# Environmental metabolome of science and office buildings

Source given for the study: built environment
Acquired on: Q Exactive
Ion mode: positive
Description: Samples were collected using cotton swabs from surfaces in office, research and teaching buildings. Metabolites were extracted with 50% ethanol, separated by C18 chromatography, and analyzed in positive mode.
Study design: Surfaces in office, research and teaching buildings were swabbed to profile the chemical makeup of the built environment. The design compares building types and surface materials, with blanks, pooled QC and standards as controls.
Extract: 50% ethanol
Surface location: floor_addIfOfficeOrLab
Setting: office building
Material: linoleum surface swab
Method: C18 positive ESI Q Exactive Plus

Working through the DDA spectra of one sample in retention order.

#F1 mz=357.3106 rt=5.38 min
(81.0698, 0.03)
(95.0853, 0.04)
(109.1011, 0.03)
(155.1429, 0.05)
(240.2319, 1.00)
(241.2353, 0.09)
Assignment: Composition C20H41N2O3+; not identified further. Confidence 0.98.
Chance of each structure for C20H41N2O3 [M]+: CCCCCCCCCCCC(=O)NCCC[N+](C)(C)CC(=O)OC (0.30) | CCCCCCCCCCCC(=O)NCCC[N+](C)(C)CCC(=O)O (in silico) (0.05) | CCCCCCCCCCCC(=O)NCCC[N+](C)(C)C(C)C(=O)O (in silico) (0.03) | other (0.62)

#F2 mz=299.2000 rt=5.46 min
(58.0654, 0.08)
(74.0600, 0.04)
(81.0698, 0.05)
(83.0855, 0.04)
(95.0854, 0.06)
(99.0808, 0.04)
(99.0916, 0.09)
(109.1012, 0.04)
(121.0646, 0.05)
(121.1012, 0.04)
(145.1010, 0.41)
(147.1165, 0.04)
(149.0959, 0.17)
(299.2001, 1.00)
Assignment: Fragment formulas: 149.0959 C10H13O+, 145.1010 C11H13+, 95.0854 C7H11+. Composition C20H27O2+; not identified further. Confidence 0.99.
Chance of each structure for C20H26O2 [M+H]+: CC(C=CC1=CCC2CC1C2(C)C)=CC=CC(C)=CC(=O)O (0.08) | 3,4-didehydroretinoic acid, CC(C=CC1=C(C)C=CCC1(C)C)=CC=CC(C)=CC(=O)O (0.05) | CC(C=Cc1c(C)ccc(C)c1C)=CCCC(C)=CC(=O)O (0.05) | other (0.82)

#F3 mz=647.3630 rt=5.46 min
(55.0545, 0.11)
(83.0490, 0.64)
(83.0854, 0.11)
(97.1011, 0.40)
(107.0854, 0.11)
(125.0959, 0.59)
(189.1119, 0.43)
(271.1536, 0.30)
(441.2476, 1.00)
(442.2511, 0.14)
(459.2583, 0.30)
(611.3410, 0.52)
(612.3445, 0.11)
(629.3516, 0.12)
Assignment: The ion is best explained as C32H55O13+.

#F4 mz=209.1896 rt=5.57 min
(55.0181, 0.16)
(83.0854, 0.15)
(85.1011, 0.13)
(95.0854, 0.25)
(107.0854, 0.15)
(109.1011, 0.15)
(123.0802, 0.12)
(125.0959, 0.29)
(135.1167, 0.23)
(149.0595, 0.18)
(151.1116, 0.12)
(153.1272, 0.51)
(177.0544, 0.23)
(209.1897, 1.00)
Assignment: Assigned ions: 153.1272 C10H17O+, 125.0959 C8H13O+, 95.0854 C7H11+. Composition C14H25O+; not identified further. Confidence 1.00.

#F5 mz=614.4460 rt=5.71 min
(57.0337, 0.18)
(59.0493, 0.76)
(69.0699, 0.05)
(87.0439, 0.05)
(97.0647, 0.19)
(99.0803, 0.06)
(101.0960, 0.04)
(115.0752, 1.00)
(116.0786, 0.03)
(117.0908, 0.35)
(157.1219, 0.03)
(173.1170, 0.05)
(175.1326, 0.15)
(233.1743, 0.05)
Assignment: Likely formula C30H60O11 ([M+NH4]+, ion C30H64NO11+). Class: Organooxygen compounds. Confidence 0.95.
Chance of each structure for C30H60O11 [M+NH4]+: CC(O)COC(C)COC(C)COC(C)COC(C)COC(C)COC(C)COC(C)COC(C)COCC1CO1 (in silico) (0.13) | other (0.87)

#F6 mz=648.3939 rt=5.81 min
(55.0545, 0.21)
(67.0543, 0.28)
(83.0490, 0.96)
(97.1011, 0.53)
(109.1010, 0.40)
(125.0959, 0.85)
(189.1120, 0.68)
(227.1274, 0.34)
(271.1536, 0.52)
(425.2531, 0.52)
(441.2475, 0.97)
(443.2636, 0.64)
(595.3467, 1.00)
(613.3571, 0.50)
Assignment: Likely formula C32H54O12 ([M+NH4]+, ion C32H58NO12+). Confidence 0.98.

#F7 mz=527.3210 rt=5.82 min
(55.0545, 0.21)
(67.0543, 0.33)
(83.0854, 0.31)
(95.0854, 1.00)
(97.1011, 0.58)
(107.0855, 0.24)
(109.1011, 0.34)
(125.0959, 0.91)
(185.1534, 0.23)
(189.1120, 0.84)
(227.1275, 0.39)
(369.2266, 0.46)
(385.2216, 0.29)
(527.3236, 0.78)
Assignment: Formula only (level 4): ion C28H47O9+; adduct uncertain.

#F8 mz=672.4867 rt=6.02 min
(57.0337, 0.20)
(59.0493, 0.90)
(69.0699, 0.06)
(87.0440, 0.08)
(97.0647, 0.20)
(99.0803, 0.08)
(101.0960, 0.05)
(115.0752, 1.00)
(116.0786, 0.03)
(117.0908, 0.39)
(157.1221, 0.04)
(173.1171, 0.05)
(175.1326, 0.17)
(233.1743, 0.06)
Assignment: Peaks explained: 115.0752 C6H11O2+, 59.0493 C3H7O+. Likely formula C33H66O12 ([M+NH4]+, ion C33H70NO12+). Class: Organooxygen compounds. Confidence 0.94.
Chance of each structure: CC(O)COC(C)COC(C)COC(C)COC(C)COC(C)COC(C)COC(C)COC(C)COC(C)COCC1CO1 as [M+NH4]+ (in silico) (0.15) | CC(O)COC(C)COC(C)COCCN(CCOCC(C)OCC(C)OCC(C)O)CCOC(C)COC(C)COC(C)CO as [M+H]+ (0.13) | other (0.72)

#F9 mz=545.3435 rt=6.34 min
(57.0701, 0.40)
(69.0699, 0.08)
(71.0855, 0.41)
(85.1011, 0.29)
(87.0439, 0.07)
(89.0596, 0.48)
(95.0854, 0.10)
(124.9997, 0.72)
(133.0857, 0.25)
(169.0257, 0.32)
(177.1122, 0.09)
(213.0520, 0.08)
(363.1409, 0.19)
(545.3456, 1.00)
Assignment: Main product ions: 124.9997 C2H6O4P+, 89.0596 C4H9O2+, 71.0855 C5H11+. Likely formula C25H53O10P ([M+H]+, ion C25H54O10P+). Class: Organic phosphoric acids and derivatives. Confidence 0.93.
Chance of each structure for C25H53O10P [M+H]+: CCCCCCCCCCCCCOCCOCCOCCOCCOCCOCCOP(=O)(O)O (0.18) | CC(C)CCCCCCCCCCOCCOCCOCCOCCOCCOCCOP(=O)(O)O (0.08) | other (0.74)

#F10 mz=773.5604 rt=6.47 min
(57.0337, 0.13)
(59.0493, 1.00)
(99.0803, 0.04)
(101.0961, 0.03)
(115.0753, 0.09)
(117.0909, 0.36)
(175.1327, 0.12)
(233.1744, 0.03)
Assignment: Main product ions: 117.0909 C6H13O2+, 59.0493 C3H7O+, 57.0337 C3H5O+. Composition C39H81O14+; not identified further. Class: Organooxygen compounds. Confidence 0.91.

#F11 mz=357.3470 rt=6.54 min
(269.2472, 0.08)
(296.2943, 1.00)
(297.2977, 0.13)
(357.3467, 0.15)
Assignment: Fragments: 296.2943 C19H38NO+, 269.2472 C17H33O2+. Likely formula C21H44N2O2 ([M+H]+, ion C21H45N2O2+). Confidence 0.90.
Chance of each structure for C21H44N2O2 [M+H]+: 3-(hexadecanoylamino)-N,N-dimethylpropan-1-amine oxide, CCCCCCCCCCCCCCCC(=O)NCCC[N+](C)(C)[O-] (0.43) | N-[3-(2-hydroxyethylamino)propyl]hexadecanamide, CCCCCCCCCCCCCCCC(=O)NCCCNCCO (0.03) | other (0.54)

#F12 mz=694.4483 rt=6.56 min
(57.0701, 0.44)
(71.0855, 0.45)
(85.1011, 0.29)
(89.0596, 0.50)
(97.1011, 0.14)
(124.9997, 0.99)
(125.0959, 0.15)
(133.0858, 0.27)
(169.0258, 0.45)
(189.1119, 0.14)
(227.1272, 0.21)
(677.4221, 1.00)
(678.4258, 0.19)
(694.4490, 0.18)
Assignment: Likely formula C31H65O13P ([M+NH4]+, ion C31H69NO13P+). Class: Organic phosphoric acids and derivatives. Confidence 0.93.
Chance of each structure for C31H65O13P [M+NH4]+: CCCCCCCCCCCCCOCCOCCOCCOCCOCCOCCOCCOCCOCCOP(=O)(O)O (0.30) | other (0.70)

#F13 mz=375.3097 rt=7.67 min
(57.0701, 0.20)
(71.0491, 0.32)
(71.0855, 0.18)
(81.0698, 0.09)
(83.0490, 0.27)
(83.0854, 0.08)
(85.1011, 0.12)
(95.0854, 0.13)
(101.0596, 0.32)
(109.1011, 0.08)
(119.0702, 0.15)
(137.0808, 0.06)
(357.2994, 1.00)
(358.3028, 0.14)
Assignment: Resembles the [M+H]+ spectrum of MG 18:0 (m/z 359.3156); the precursor differs by +O. Likely C21H42O5, observed as [M+H]+. The scaffold is a hypothesis.

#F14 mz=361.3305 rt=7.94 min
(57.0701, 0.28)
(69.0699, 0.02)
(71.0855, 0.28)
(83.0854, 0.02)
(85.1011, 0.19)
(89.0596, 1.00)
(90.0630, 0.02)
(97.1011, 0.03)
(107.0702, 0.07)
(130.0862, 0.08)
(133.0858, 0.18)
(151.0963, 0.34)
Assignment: Composition C21H45O4+; not identified further. Class: Organooxygen compounds. Confidence 0.99.

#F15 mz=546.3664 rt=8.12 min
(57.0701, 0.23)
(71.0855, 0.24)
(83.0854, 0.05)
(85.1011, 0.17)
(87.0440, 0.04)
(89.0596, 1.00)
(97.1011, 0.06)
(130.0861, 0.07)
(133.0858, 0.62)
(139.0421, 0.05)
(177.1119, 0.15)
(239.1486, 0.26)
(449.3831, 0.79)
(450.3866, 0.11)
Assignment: Assigned ions: 449.3831 C25H53O6+, 89.0596 C4H9O2+. Likely formula C25H52O9S ([M+NH4]+, ion C25H56NO9S+). Class: Organic sulfuric acids and derivatives. Confidence 0.91.
Chance of each structure for C25H52O9S [M+NH4]+: CCCCCCCCCCCCCCCOCCOCCOCCOCCOCCOS(=O)(=O)O (0.47) | other (0.53)

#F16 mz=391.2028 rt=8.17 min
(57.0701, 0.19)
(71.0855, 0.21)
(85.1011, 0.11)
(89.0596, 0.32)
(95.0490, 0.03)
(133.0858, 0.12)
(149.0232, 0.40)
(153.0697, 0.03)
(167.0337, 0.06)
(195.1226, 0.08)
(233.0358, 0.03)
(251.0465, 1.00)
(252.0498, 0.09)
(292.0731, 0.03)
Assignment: Formula C22H31O4P, ion [M+H]+. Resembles Isodecyl diphenyl phosphate (CC(C)CCCCCCCOP(=O)(Oc1ccccc1)Oc1ccccc1) but not peak for peak; possibly an isomer.

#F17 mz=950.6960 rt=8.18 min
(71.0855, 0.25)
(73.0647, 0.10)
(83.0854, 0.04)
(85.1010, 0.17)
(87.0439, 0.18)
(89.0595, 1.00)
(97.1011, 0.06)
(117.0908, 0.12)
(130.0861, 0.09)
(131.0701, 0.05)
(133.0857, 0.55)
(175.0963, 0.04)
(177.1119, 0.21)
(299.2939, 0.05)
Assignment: Likely formula C47H96O17 ([M+NH4]+, ion C47H100NO17+). Class: Organooxygen compounds. Confidence 0.95.
Chance of each structure for C47H96O17 [M+NH4]+: CCCCCCCCCCCCCCCOCCOCCOCCOCCOCCOCCOCCOCCOCCOCCOCCOCCOCCOCCOCCOCCO (0.29) | other (0.71)

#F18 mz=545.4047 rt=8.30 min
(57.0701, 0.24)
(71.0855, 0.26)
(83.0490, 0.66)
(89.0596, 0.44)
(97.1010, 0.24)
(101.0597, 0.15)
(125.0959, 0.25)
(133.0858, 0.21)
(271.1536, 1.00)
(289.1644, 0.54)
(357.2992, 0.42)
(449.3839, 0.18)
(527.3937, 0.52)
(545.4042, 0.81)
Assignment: Ion formula probably C30H57O8+. Another ion of the same compound would help confirm this. Confidence 0.67.

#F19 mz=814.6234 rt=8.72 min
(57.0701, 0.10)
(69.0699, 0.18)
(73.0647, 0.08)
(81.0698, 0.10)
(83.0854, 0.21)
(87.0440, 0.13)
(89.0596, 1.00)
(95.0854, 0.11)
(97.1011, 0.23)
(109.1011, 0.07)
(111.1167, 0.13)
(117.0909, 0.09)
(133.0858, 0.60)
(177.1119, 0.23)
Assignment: Peaks explained: 177.1119 C8H17O4+, 133.0858 C6H13O3+, 97.1011 C7H13+, 89.0596 C4H9O2+. Likely formula C42H84O13 ([M+NH4]+, ion C42H88NO13+). Class: Organooxygen compounds. Confidence 0.97.
Chance of each structure for C42H84O13 [M+NH4]+: CCCCCCCCC=CCCCCCCCCOCCOCCOCCOCCOCCOCCOCCOCCOCCOCCOCCOCCO (in silico) (0.14) | other (0.86)

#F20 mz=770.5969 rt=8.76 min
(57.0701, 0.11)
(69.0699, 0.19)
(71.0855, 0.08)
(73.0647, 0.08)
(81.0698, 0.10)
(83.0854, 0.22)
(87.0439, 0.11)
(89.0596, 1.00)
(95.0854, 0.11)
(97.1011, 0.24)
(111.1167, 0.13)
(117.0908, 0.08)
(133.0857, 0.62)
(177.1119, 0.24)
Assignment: Likely formula C40H80O12 ([M+NH4]+, ion C40H84NO12+). Class: Organooxygen compounds. Confidence 0.97.
Chance of each structure for C40H80O12 [M+NH4]+: CCCCCCCCC=CCCCCCCCCOCCOCCOCCOCCOCCOCCOCCOCCOCCOCCOCCO (in silico) (0.20) | other (0.80)

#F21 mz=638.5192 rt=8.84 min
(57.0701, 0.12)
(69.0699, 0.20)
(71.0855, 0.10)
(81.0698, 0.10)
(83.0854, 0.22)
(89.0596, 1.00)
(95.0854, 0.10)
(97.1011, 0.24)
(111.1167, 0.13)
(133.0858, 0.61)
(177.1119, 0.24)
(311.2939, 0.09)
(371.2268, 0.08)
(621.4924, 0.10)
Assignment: Fragment formulas: 97.1011 C7H13+, 83.0854 C6H11+. Composition C34H72NO9+; not identified further. Class: Organooxygen compounds. Confidence 0.98.

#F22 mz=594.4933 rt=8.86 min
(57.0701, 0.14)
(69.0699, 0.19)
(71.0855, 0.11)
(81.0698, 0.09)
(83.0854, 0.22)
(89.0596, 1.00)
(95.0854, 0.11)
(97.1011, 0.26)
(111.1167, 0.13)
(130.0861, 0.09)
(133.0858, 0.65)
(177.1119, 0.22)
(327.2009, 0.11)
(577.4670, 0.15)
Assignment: Composition C32H68NO8+; not identified further. Class: Organooxygen compounds. Confidence 0.91.

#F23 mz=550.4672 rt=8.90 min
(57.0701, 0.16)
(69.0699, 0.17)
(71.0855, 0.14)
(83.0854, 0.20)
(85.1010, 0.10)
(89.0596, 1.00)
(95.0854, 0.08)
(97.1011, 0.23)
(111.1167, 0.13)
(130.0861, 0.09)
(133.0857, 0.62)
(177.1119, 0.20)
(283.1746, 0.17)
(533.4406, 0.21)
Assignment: Composition C30H64NO7+; not identified further. Class: Organooxygen compounds. Confidence 0.95.

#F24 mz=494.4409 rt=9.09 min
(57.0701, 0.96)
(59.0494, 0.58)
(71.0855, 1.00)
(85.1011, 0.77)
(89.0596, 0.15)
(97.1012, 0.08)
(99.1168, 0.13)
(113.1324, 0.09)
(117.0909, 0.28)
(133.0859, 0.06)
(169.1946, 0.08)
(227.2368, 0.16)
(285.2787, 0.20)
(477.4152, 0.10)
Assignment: Likely formula C27H56O6 ([M+NH4]+, ion C27H60NO6+). Class: Organooxygen compounds. Confidence 0.99.
Chance of each structure for C27H56O6 [M+NH4]+: CCCCCCCCCCCCOCC(C)OCC(C)OCC(C)OCC(C)OCC(C)O (in silico) (0.19) | CCCCCCCCCCCCOC(C)COC(C)COC(C)COC(C)COC(C)CO (0.12) | other (0.69)

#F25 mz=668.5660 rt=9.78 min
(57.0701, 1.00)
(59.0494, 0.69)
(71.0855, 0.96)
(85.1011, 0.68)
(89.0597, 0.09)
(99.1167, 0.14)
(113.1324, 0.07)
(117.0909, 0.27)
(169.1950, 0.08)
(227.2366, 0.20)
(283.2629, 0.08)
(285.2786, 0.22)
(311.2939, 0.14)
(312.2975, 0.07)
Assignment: Likely formula C36H74O9 ([M+NH4]+, ion C36H78NO9+). Class: Organooxygen compounds. Confidence 0.95.
Chance of each structure for C36H74O9 [M+NH4]+: CCCCCCCCCCCCOCC(C)OCC(C)OCC(C)OCC(C)OCC(C)OCC(C)OCC(C)OCC(C)O (in silico) (0.13) | CCCCCCCCCCCCOC(C)COC(C)COC(C)COC(C)COC(C)COC(C)COC(C)COC(C)CO (0.13) | CCCCCCCCCCCCCCOCC(C)OCC(C)OCC(C)OCC(C)OCC(C)OCC(C)OCCOCCO (0.04) | other (0.70)

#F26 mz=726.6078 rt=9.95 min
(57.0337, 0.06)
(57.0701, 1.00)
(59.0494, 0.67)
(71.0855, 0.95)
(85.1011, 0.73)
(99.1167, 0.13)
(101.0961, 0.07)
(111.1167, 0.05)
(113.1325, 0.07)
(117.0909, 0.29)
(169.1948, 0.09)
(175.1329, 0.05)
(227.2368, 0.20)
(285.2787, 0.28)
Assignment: Main product ions: 71.0855 C5H11+, 57.0701 C4H9+. Likely formula C39H80O10 ([M+NH4]+, ion C39H84NO10+). Class: Organooxygen compounds. Confidence 0.93.
Chance of each structure for C39H80O10 [M+NH4]+: CCCCCCCCCCCCOCC(C)OCC(C)OCC(C)OCC(C)OCC(C)OCC(C)OCC(C)OCC(C)OCC(C)O (in silico) (0.13) | CCCCCCCCCCCCOC(C)COC(C)COC(C)COC(C)COC(C)COC(C)COC(C)COC(C)COC(C)CO (0.10) | other (0.77)
